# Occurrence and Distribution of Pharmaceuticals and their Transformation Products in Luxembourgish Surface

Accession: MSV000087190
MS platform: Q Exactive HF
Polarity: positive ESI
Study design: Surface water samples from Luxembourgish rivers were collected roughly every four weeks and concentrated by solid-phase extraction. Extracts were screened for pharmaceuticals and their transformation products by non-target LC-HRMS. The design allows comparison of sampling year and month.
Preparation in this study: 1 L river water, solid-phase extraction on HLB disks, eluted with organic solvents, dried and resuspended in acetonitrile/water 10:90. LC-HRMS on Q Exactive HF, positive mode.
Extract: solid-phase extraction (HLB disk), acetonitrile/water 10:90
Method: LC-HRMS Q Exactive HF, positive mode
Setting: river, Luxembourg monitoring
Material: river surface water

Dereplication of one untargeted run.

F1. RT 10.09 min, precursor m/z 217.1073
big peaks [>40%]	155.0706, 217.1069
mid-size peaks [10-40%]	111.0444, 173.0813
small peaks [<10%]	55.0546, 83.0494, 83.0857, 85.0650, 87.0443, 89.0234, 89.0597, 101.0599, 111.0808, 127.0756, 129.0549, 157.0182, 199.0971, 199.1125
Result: Ion formula C10H17O5+; adduct and structure open. (p = 0.99)

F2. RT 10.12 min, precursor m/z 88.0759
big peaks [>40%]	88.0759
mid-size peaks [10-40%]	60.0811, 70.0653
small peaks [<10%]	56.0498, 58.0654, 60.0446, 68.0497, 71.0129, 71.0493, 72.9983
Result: Peaks explained: 70.0653 C4H8N+, 60.0811 C3H10N+, 58.0654 C3H8N+. C4H10NO+; most likely C4H9NO as [M+H]+. No structure assigned. (p = 0.79).
Structure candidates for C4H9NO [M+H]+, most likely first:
- 2-methylazetidin-2-ol, CC1(O)CCN1, p=0.04
- 3-aminobut-3-en-2-ol, C=C(N)C(C)O, p=0.04
- 1-imino-2-methylpropan-2-ol, CC(C)(O)C=N, p=0.03
- other, p=0.89

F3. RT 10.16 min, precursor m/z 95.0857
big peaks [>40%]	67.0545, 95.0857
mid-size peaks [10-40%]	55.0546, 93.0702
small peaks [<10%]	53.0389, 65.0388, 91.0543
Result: Main product ions: 67.0545 C5H7+, 65.0388 C5H5+, 55.0546 C4H7+. Ion formula C7H11+; adduct and structure open. Possibly formed in the source. (p = 1.00)

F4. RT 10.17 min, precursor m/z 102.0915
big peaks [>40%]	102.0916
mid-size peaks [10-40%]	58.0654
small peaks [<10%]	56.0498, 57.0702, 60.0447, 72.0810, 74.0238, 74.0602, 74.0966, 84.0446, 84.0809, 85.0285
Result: Ion formula C5H12NO+; adduct and structure open. (p = 1.00)

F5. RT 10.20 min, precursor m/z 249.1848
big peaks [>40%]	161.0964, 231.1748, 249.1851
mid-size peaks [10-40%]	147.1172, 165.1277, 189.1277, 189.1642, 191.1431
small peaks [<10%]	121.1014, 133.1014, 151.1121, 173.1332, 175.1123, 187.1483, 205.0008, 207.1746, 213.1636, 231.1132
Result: C16H25O2+; most likely C16H24O2 as [M+H]+. No structure assigned. (p = 0.79)

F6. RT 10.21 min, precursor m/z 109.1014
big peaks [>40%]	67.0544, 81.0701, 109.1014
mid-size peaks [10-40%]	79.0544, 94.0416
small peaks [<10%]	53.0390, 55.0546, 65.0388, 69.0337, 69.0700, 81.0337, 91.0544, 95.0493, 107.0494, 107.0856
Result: Peaks explained: 81.0701 C6H9+, 67.0544 C5H7+. Ion formula C8H13+; adduct and structure open. (p = 1.00)

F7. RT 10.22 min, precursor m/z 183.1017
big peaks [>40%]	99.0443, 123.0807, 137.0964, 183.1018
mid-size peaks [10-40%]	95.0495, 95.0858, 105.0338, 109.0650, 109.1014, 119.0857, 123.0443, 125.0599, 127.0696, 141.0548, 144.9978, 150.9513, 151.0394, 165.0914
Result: Peaks explained: 165.0914 C10H13O2+, 137.0964 C9H13O+, 123.0807 C8H11O+, 99.0443 C5H7O2+. C10H15O3+; most likely C10H14O3 as [M+H]+. No structure assigned. (p = 0.75)

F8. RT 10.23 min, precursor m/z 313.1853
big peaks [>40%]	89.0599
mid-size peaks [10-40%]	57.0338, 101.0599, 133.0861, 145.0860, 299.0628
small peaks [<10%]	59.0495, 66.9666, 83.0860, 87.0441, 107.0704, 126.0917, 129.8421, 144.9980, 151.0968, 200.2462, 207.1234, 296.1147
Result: C13H29O8+; most likely C13H28O8 as [M+H]+. No structure assigned. Likely class: Glycerolipids. (p = 0.98).
Structure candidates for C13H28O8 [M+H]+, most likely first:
- OCCOCCOCCOCC(O)COCCOCCO (in silico), p=0.13
- OCCOCCOCCOCC(CO)OCCOCCO, p=0.08
- OCCOCCOCC(COCCO)OCCOCCO, p=0.04
- pentaerythritol ethoxylate (3/4 EO/OH), OCCOCC(COCCO)(COCCO)COCCO, p=0.03
- other, p=0.72

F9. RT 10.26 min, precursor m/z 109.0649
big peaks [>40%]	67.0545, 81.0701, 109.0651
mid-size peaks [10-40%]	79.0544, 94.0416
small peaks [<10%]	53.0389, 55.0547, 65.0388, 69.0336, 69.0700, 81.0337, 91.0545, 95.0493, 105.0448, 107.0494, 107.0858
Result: Fragment formulas: 95.0493 C6H7O+, 91.0545 C7H7+, 81.0701 C6H9+, 79.0544 C6H7+, 67.0545 C5H7+, 53.0389 C4H5+. Ion formula C7H9O+; adduct and structure open. (p = 1.00)

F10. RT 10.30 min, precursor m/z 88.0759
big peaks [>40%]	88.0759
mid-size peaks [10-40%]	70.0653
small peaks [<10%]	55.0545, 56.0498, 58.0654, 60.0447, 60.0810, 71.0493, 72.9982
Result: C4H10NO+; most likely C4H9NO as [M+H]+. No structure assigned. (p = 0.99).
Structure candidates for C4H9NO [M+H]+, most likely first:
- 2-(1-Aziridinyl)ethanol, OCCN1CC1, p=0.16
- butanal oxime, CCCC=NO, p=0.03
- N-propylformamide, CCCNC=O, p=0.03
- other, p=0.78

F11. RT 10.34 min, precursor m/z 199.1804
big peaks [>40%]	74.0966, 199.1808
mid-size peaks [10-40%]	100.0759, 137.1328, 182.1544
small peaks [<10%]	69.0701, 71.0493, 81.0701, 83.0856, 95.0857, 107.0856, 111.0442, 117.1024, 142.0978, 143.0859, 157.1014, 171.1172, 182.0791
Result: C11H23N2O+; most likely C11H22N2O as [M+H]+. No structure assigned. Likely class: Organic carbonic acids and derivatives. (p = 0.94).
Structure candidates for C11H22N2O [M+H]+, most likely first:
- 3-cyclohexyl-1,1-diethylurea, CCN(CC)C(=O)NC1CCCCC1, p=0.27
- other, p=0.73

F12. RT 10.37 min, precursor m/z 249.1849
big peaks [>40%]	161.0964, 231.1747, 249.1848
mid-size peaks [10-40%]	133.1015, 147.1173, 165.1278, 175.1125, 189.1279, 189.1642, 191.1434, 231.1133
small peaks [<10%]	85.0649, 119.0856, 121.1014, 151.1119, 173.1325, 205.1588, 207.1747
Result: C16H25O2+; most likely C16H24O2 as [M+H]+. No structure assigned. (p = 0.79)

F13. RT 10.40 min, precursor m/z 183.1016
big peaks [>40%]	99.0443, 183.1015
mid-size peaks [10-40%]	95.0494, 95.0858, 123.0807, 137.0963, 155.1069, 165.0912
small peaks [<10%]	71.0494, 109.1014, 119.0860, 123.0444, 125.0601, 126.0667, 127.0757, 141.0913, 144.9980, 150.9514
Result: Peaks explained: 165.0912 C10H13O2+, 155.1069 C9H15O2+, 137.0963 C9H13O+, 123.0807 C8H11O+, 99.0443 C5H7O2+, 95.0494 C6H7O+. Ion formula C10H15O3+; adduct and structure open. (p = 0.99)

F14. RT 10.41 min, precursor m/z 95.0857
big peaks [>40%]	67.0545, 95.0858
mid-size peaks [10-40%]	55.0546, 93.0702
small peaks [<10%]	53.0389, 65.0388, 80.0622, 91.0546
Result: Ion formula C7H11+; adduct and structure open. (p = 1.00)

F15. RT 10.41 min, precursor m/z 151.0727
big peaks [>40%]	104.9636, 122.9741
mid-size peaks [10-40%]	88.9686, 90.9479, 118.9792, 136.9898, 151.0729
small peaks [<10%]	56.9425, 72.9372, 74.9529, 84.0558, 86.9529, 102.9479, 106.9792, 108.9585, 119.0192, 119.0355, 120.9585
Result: Not annotated.

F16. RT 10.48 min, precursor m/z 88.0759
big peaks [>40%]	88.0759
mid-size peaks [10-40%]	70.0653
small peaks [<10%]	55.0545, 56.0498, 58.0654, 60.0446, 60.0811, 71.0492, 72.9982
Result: Fragment formulas: 71.0492 C4H7O+, 70.0653 C4H8N+, 60.0811 C3H10N+, 60.0446 C2H6NO+, 58.0654 C3H8N+, 56.0498 C3H6N+. C4H10NO+; most likely C4H9NO as [M+H]+. No structure assigned. (p = 0.79).
Structure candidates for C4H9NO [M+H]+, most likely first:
- 2-methylazetidin-2-ol, CC1(O)CCN1, p=0.04
- 3-aminobut-3-en-2-ol, C=C(N)C(C)O, p=0.04
- 1-imino-2-methylpropan-2-ol, CC(C)(O)C=N, p=0.03
- other, p=0.89

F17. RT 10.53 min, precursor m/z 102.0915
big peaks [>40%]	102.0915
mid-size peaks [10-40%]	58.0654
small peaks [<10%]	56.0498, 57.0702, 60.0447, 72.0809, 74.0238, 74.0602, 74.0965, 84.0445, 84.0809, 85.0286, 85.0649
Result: Main product ions: 74.0965 C4H12N+, 58.0654 C3H8N+. Ion formula C5H12NO+; adduct and structure open. (p = 1.00)

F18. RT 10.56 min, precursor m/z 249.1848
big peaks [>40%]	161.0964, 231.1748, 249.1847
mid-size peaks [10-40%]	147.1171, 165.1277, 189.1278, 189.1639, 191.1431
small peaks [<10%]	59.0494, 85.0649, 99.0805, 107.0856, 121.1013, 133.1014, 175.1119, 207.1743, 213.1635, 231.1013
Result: Ion formula C16H25O2+; adduct and structure open. (p = 1.00)

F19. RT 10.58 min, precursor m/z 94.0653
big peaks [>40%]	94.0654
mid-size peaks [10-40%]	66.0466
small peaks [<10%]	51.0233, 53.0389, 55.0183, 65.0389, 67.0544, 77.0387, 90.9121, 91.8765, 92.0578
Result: Ion formula C6H8N+; adduct and structure open. (p = 1.00)

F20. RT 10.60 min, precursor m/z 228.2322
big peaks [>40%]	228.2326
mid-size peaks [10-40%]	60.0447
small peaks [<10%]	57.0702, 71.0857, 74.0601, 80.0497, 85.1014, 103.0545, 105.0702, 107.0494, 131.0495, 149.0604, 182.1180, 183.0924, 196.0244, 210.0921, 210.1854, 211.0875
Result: Ion formula C14H30NO+; adduct and structure open. (p = 0.96).
Structure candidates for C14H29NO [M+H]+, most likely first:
- N-dodecylacetamide, CCCCCCCCCCCCNC(C)=O, p=0.16
- other, p=0.84

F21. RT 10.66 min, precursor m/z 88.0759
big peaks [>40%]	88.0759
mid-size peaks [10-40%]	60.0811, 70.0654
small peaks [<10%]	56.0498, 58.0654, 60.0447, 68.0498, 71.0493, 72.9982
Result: Ion formula C4H10NO+; adduct and structure open. (p = 0.91)

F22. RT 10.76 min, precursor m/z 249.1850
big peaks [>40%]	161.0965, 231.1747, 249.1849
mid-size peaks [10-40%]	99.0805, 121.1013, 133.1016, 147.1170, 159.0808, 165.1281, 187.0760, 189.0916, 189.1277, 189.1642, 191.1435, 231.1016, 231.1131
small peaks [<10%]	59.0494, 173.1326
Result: Fragments: 231.1747 C16H23O+, 191.1435 C13H19O+, 189.1642 C14H21+, 161.0965 C11H13O+. Ion formula C16H25O2+; adduct and structure open. (p = 1.00)

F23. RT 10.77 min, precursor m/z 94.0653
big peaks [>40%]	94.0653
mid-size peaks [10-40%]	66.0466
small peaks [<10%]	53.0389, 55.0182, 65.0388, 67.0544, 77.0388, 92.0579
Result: Fragments: 77.0388 C6H5+, 65.0388 C5H5+, 53.0389 C4H5+. Ion formula C6H8N+; adduct and structure open. Likely class: Benzene and substituted derivatives. (p = 1.00)

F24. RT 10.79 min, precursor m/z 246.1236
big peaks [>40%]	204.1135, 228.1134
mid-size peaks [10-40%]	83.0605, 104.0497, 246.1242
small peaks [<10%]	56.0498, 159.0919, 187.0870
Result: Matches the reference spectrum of 4-Acetamidoantipyrine. Formula C13H15N3O2, ion [M+H]+, structure CC(=O)Nc1c(C)n(C)n(-c2ccccc2)c1=O. Class: Organoheterocyclic compounds / Azoles.

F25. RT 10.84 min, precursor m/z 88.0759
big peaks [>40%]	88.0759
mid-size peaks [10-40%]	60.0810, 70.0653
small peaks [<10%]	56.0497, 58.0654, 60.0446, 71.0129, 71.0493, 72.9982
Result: Peaks explained: 70.0653 C4H8N+, 60.0810 C3H10N+, 58.0654 C3H8N+, 56.0497 C3H6N+. C4H10NO+; most likely C4H9NO as [M+H]+. No structure assigned. (p = 0.79).
Structure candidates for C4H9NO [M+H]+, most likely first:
- 2-methylazetidin-2-ol, CC1(O)CCN1, p=0.04
- 3-aminobut-3-en-2-ol, C=C(N)C(C)O, p=0.04
- 1-imino-2-methylpropan-2-ol, CC(C)(O)C=N, p=0.03
- other, p=0.89

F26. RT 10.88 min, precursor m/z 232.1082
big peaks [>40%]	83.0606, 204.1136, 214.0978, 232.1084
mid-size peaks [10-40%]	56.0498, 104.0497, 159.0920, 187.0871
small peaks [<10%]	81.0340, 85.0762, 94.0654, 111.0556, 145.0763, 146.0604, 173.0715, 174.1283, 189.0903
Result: The precursor loses H2O (water) to 214.0978, CO (carbon monoxide) to 204.1136. Level 2: 4-Formylaminoantipyrine | C12H13N3O2 | [M+H]+ | Cc1c(NC=O)c(=O)n(-c2ccccc2)n1C. Belongs to Organoheterocyclic compounds / Azoles.

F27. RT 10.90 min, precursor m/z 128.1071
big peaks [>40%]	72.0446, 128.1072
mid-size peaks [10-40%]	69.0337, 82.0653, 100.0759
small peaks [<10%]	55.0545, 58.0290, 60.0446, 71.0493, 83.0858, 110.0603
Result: Ion formula C7H14NO+; adduct and structure open. (p = 1.00)

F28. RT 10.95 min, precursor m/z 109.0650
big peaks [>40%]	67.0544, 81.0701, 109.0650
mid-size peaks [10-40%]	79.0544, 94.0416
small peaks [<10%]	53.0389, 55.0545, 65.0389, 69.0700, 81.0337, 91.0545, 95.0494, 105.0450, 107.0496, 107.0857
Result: Ion formula C7H9O+; adduct and structure open. (p = 1.00)

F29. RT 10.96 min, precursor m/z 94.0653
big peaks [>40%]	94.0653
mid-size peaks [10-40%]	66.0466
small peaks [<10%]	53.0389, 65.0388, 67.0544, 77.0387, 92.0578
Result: Ion formula C6H8N+; adduct and structure open. Likely class: Benzene and substituted derivatives. (p = 1.00)
